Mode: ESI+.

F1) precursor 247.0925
56.0496 (19) [C3H6N+ loss of C6H9NO6]; 60.0444 (8) [C2H6NO+ loss of C7H9NO5]; 74.0601 (27) [C3H8NO+ loss of C6H7NO5]; 83.0604 (17) [C4H7N2+ loss of C5H8O6]; 84.0445 (10) [C4H6NO+ loss of C5H9NO5]; 84.0638 (7); 86.0601 (40) [C4H8NO+ loss of C5H7NO5]; 88.0394 (17) [C3H6NO2+ loss of C6H9NO4]; 91.0543 (8) [C7H7+ loss of C2H8N2O6]; 102.0550 (27) [C4H8NO2+ loss of C5H7NO4]; 104.0496 (10) [C7H6N+ loss of C2H9NO6]; 105.0529 (7); 114.0550 (28) [C5H8NO2+ loss of C4H7NO4]; 116.0706 (7) [C5H10NO2+ loss of C4H5NO4]; 130.0499 (9) [C5H8NO3+ loss of C4H7NO3]; 132.0656 (100) [C5H10NO3+ loss of C4H5NO3]; 136.0759 (6) [C8H10NO+ loss of CH5NO5]; 160.0605 (85) [C6H10NO4+ loss of C3H5NO2]; 188.0793 (5); 205.1169 (6); 229.1167 (12); 247.0930 (4) [precursor]
Assignment: The ion is C9H15N2O6+. tR 339 s. Collision energy 35.
Ranked candidates: O=C(O)CN(CO)CCN(CC(=O)O)CC(=O)O as [M+H-H2O]+ 0.17; C=[N+](CCN(CC(=O)O)CC(=O)O)CC(=O)O as [M]+ 0.06; other 0.77

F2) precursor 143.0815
54.0339 (8) [C3H4N+ loss of C3H7NO2]; 55.0180 (2); 55.0543 (6) [C4H7+ loss of C2H4N2O2]; 56.0495 (100) [C3H6N+ loss of C3H5NO2]; 58.0652 (7) [C3H8N+ loss of C3H3NO2]; 68.0496 (2); 69.0335 (5) [C4H5O+ loss of C2H6N2O]; 70.0652 (44) [C4H8N+ loss of C2H3NO2]; 71.0604 (5) [C3H7N2+ loss of C3H4O2]; 72.0808 (4); 82.0651 (6) [C5H8N+ loss of CH3NO2]; 83.0604 (8) [C4H7N2+ loss of C2H4O2]; 84.0682 (26); 85.0761 (4); 92.9497 (2); 99.0916 (8) [C5H11N2+ loss of CO2]; 100.0394 (7) [C4H6NO2+ loss of C2H5N]; 143.0814 (17) [precursor]
Assignment: The ion is C6H11N2O2+. tR 339 s. Collision energy 35.

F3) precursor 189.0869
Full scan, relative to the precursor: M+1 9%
55.0543 (7) [C4H7+ loss of C3H6N2O4]; 56.0496 (77) [C3H6N+ loss of C4H7NO4]; 57.0529 (47); 58.0652 (16) [C3H8N+ loss of C4H5NO4]; 58.9951 (10); 59.0685 (3); 70.0651 (8) [C4H8N+ loss of C3H5NO4]; 72.0808 (49) [C4H10N+ loss of C3H3NO4]; 74.0600 (16) [C3H8NO+ loss of C4H5NO3]; 84.0446 (6) [C4H6NO+ loss of C3H7NO3]; 85.0523 (14); 86.0601 (54) [C4H8NO+ loss of C3H5NO3]; 86.0964 (7) [C5H12N+ loss of C2HNO4]; 88.0393 (8) [C3H6NO2+ loss of C4H7NO2]; 101.0419 (11); 102.0549 (100) [C4H8NO2+ loss of C3H5NO2]; 103.0583 (84); 116.0706 (9) [C5H10NO2+ loss of C2H3NO2]; 130.0498 (5) [C5H8NO3+ loss of C2H5NO]; 144.0654 (41) [C6H10NO3+ loss of CH3NO]; 144.0845 (9); 144.1018 (20)
Assignment: The ion is C7H13N2O4+. tR 339 s. Collision energy 35.

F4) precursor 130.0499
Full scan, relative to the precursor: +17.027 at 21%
55.0543 (17) [C4H7+ loss of CHNO3]; 56.0495 (100) [C3H6N+ loss of C2H2O3]; 57.0531 (4); 57.0574 (7); 57.0699 (22); 70.0652 (15); 72.0445 (6) [C3H6NO+ loss of C2H2O2]; 73.0284 (13) [C3H5O2+ loss of C2H3NO]; 74.0601 (55) [C3H8NO+ loss of C2O2]; 74.0964 (15); 82.0652 (4); 84.0444 (48) [C4H6NO+ loss of CH2O2]; 84.0808 (84); 102.0549 (34) [C4H8NO2+ loss of CO]; 102.0914 (8); 118.9637 (3); 130.0497 (56) [precursor]
Assignment: The ion is C5H8NO3+. Likely class: Carboxylic acids and derivatives. tR 341 s. Collision energy 35.

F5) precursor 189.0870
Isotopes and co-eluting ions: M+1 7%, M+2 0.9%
56.0496 (73) [C3H6N+ loss of C4H7NO4]; 57.0529 (45); 58.0652 (16) [C3H8N+ loss of C4H5NO4]; 58.9952 (5); 59.0686 (7); 60.0445 (3); 70.0289 (4); 72.0808 (14) [C4H10N+ loss of C3H3NO4]; 74.0601 (17) [C3H8NO+ loss of C4H5NO3]; 84.0445 (7) [C4H6NO+ loss of C3H7NO3]; 85.0522 (17); 86.0601 (50) [C4H8NO+ loss of C3H5NO3]; 88.0394 (6) [C3H6NO2+ loss of C4H7NO2]; 102.0549 (100) [C4H8NO2+ loss of C3H5NO2]; 103.0583 (83); 115.0580 (3); 116.0705 (11) [C5H10NO2+ loss of C2H3NO2]; 130.0498 (6) [C5H8NO3+ loss of C2H5NO]; 131.0579 (4); 131.0768 (3); 144.0654 (38) [C6H10NO3+ loss of CH3NO]; 144.1020 (5)
Assignment: The ion is C7H13N2O4+. tR 342 s. Collision energy 35.

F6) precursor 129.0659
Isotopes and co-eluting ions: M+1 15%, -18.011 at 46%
55.0544 (6) [C4H7+ loss of CH2N2O2]; 56.0496 (9) [C3H6N+ loss of C2H3NO2]; 58.0652 (3) [C3H8N+ loss of C2HNO2]; 59.0493 (2) [C3H7O+ loss of C2H2N2O]; 68.9972 (5) [C3HO2+ loss of C2H8N2]; 69.0336 (4) [C4H5O+ loss of CH4N2O]; 69.0449 (2) [C3H5N2+ loss of C2H4O2]; 69.0699 (4); 70.0652 (2) [C4H8N+ loss of CHNO2]; 71.0685 (2); 72.0445 (8) [C3H6NO+ loss of C2H3NO]; 73.0761 (7) [C3H9N2+ loss of C2O2]; 83.0604 (19) [C4H7N2+ loss of CH2O2]; 83.0856 (2); 84.0445 (6) [C4H6NO+ loss of CH3NO]; 84.0683 (29); 86.0602 (4) [C4H8NO+ loss of HNCO]; 101.0790 (3); 113.0189 (5); 115.0146 (18); 127.0342 (2); 129.0658 (100) [precursor]
Assignment: The ion is C5H9N2O2+. tR 342 s. Collision energy 35.

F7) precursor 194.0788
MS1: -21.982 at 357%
79.0545 (51) [C6H7+ loss of C2H6NNaO3]; 84.9599 (52); 91.0545 (55) [C7H7+ loss of CH6NNaO3]; 107.0497 (70) [C7H7O+ loss of CH6NNaO2]; 113.9515 (42); 135.0440 (57) [C8H7O2+ loss of H6NNaO]; 143.8598 (51); 149.0596 (48); 194.0788 (100) [precursor]
Assignment: The ion is C8H13NNaO3+. This ion alone may not settle the call. tR 343 s. Collision energy 35.

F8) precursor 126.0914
54.0340 (4) [C3H4N+ loss of C4H8O]; 55.0543 (23) [C4H7+ loss of C3H5NO]; 57.0448 (3); 70.0652 (100) [C4H8N+ loss of C3H4O]; 77.0402 (3); 80.0498 (4); 82.0652 (65) [C5H8N+ loss of C2H4O]; 83.0732 (6); 83.0855 (5) [C6H11+ loss of HNCO]; 84.0809 (6) [C5H10N+ loss of C2H2O]; 86.0600 (10) [C4H8NO+ loss of C3H4]; 100.0757 (91) [C5H10NO+ loss of C2H2]; 114.0305 (2); 115.9323 (3)
Assignment: The ion is C7H12NO+. tR 345 s. Collision energy 35.

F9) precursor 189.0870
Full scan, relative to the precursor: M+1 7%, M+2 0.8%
56.0495 (78) [C3H6N+ loss of C4H7NO4]; 57.0529 (52); 58.0652 (14) [C3H8N+ loss of C4H5NO4]; 58.9951 (4); 59.0686 (3); 60.0445 (4) [C2H6NO+ loss of C5H7NO3]; 70.0652 (4) [C4H8N+ loss of C3H5NO4]; 72.0809 (3); 74.0601 (15) [C3H8NO+ loss of C4H5NO3]; 84.0446 (6) [C4H6NO+ loss of C3H7NO3]; 84.9597 (4); 85.0522 (17); 86.0601 (52) [C4H8NO+ loss of C3H5NO3]; 88.0393 (8) [C3H6NO2+ loss of C4H7NO2]; 102.0549 (100) [C4H8NO2+ loss of C3H5NO2]; 103.0583 (87); 115.0585 (6); 116.0707 (4) [C5H10NO2+ loss of C2H3NO2]; 130.0498 (4) [C5H8NO3+ loss of C2H5NO]; 131.0578 (5); 132.0656 (4); 144.0654 (46) [C6H10NO3+ loss of CH3NO]
Assignment: The ion is C7H13N2O4+. tR 345 s. Collision energy 35.

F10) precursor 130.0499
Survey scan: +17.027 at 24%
55.0545 (14) [C4H7+ loss of CHNO3]; 56.0497 (100) [C3H6N+ loss of C2H2O3]; 57.0576 (4); 57.0702 (24); 70.0654 (14); 72.0446 (4); 72.0811 (5); 73.0286 (7) [C3H5O2+ loss of C2H3NO]; 74.0240 (6) [C2H4NO2+ loss of C3H4O]; 74.0604 (60) [C3H8NO+ loss of C2O2]; 74.0967 (17); 77.0931 (3); 84.0447 (33) [C4H6NO+ loss of CH2O2]; 84.0811 (87); 85.0718 (3); 85.0764 (3); 95.0494 (3); 102.0553 (32) [C4H8NO2+ loss of CO]; 102.0918 (4); 130.0502 (52) [precursor]
Assignment: The ion is C5H8NO3+. Likely class: Carboxylic acids and derivatives. tR 346 s. Collision energy 35.

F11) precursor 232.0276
56.0496 (2); 65.0387 (3) [C5H5+ loss of C3H5NO5S]; 84.9598 (2); 92.0496 (4) [C6H6N+ loss of C2H4O5S]; 93.0336 (3) [C6H5O+ loss of C2H5NO4S]; 108.0442 (3) [C6H6NO+ loss of C2H4O4S]; 110.0601 (77) [C6H8NO+ loss of C2H2O4S]; 111.0439 (3) [C6H7O2+ loss of C2H3NO3S]; 152.0706 (100) [C8H10NO2+ from *Oc1ccc(NC(C)=O)cc1]; 174.1279 (4); 186.1490 (3); 232.0282 (4) [precursor]
Assignment: Neutral formula C8H9NO5S ([M+H]+); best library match Paracetamol sulfate, SMILES CC(=O)Nc1ccc(OS(=O)(=O)O)cc1. tR 347 s. Collision energy 35.

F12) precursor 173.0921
56.0496 (7) [C3H6N+ loss of C4H7NO3]; 58.0652 (6) [C3H8N+ loss of C4H5NO3]; 59.0491 (4) [C3H7O+ loss of C4H6N2O2]; 67.0542 (5) [C5H7+ loss of C2H6N2O3]; 81.0698 (4) [C6H9+ loss of CH4N2O3]; 83.0604 (6) [C4H7N2+ loss of C3H6O3]; 85.0761 (5) [C4H9N2+ loss of C3H4O3]; 86.0600 (10) [C4H8NO+ loss of C3H5NO2]; 95.0856 (6); 97.0760 (9) [C5H9N2+ loss of C2H4O3]; 98.0839 (11); 126.0914 (3); 127.0499 (10) [C5H7N2O2+ loss of C2H6O]; 127.0946 (4); 129.0657 (74) [C5H9N2O2+ loss of C2H4O]; 143.0813 (51) [C6H11N2O2+ loss of CH2O]; 173.0919 (100) [precursor]
Assignment: The ion is C7H13N2O3+. tR 347 s. Collision energy 35.

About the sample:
Acquired on: Thermo Orbitrap ID-X tribrid
Run type: pooled QC
This injection: material: Blood (plasma); chromatography: Reversed phase; Thermo Accucore C18 (100 2.1mm, 2.6um)
Project: Metabolomics of COVID patients
Repository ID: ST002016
